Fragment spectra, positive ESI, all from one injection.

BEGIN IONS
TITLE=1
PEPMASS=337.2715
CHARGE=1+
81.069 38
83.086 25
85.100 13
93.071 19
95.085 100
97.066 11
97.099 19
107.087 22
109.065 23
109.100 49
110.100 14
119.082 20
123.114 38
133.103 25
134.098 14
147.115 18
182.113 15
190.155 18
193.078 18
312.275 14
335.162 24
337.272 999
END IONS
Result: Ion formula C21H37O3+; adduct and structure open. (p = 0.99). It comes off at 543 s.
Peak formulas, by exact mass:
81.069 C6H9+
85.100 C6H13+
95.085 C7H11+
97.099 C7H13+
109.100 C8H13+
123.114 C9H15+
147.115 C11H15+ (loss of C10H22O3)
337.272 C21H37O3+ (precursor)

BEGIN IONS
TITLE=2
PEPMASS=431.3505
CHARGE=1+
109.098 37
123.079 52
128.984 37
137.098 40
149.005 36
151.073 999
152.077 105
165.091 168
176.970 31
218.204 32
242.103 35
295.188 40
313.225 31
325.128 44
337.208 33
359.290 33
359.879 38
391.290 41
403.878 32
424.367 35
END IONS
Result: Ion formula C28H47O3+; adduct and structure open. (p = 0.93). It comes off at 560 s.
Peak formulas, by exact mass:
123.079 C8H11O+
151.073 C9H11O2+

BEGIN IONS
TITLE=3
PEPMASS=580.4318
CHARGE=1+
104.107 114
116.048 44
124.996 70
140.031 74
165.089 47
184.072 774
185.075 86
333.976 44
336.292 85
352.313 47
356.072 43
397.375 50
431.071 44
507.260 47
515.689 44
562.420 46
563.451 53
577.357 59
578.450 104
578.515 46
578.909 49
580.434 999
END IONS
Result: [M+H]+ of LPC 22:0, C30H62NO7P (rule-based lipid annotation). It comes off at 625 s.
Peak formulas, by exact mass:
104.107 C5H14NO+
116.048 C8H6N+
165.089 C10H13O2+
562.420 C30H61NO6P+ (loss of H2O)
580.434 C30H63NO7P+ (precursor)

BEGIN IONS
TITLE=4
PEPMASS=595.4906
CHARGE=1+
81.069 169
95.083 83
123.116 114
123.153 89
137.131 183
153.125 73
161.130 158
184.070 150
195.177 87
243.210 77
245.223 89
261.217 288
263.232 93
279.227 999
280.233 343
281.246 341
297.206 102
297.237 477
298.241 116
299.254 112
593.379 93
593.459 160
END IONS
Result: Ion formula C36H67O6+; adduct and structure open. (p = 0.93). It comes off at 642 s.
Peak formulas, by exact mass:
81.069 C6H9+
123.116 C9H15+
137.131 C10H17+
153.125 C10H17O+
161.130 C12H17+
184.070 C9H12O4+•
243.210 C18H27+
245.223 C18H29+
261.217 C18H29O+
263.232 C18H31O+
279.227 C18H31O2+
281.246 C18H33O2+
297.237 C18H33O3+
299.254 C18H35O3+
Ranked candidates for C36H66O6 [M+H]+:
CCCCCCC(O)CC1OC1CCCCCCCC(=O)OC(CC=CCCCCCCCC(=O)O)CCCCCC, p=7%
something else, p=93%

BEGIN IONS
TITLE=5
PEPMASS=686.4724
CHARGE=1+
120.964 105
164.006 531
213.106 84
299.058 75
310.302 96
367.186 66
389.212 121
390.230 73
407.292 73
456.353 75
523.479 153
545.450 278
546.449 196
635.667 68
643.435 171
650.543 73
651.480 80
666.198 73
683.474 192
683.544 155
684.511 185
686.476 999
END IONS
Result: [M+H]+ of PE 32:3, C37H68NO8P (rule-based lipid annotation). It comes off at 757 s.
Peak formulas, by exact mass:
456.353 C26H51NO3P+
545.450 C35H61O4+ (loss of C2H8NO4P)
546.449 C34H60NO4+ (loss of C3H9O4P)
686.476 C37H69NO8P+ (precursor)

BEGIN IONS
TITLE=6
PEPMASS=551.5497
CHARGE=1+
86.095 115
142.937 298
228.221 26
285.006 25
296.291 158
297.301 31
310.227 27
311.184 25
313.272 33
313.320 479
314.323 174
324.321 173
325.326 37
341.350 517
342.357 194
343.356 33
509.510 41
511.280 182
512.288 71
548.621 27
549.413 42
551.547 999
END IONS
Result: C35H71N2O2+; most likely C35H70N2O2 as [M+H]+. No structure assigned. Likely class: Fatty Acyls. (p = 0.90). It comes off at 810 s.
Peak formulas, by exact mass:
86.095 C5H12N+
296.291 C19H38NO+
313.320 C19H41N2O+
324.321 C21H42NO+
341.350 C21H45N2O+
551.547 C35H71N2O2+ (precursor)
Ranked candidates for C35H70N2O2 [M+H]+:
CCCCCCCCCCCCCCCC(=O)NCCCCCNC(=O)CCCCCCCCCCCCC (in silico), p=18%
something else, p=82%

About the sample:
Sample origin: Mus musculus
Mass spectrometer: maXis
Preparation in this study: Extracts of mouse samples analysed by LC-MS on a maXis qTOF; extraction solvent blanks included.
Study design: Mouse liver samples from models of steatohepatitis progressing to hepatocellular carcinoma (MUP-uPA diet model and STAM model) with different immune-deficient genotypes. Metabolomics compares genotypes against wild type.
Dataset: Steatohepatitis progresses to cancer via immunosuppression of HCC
Keywords: HCC, NAFLD, NASH
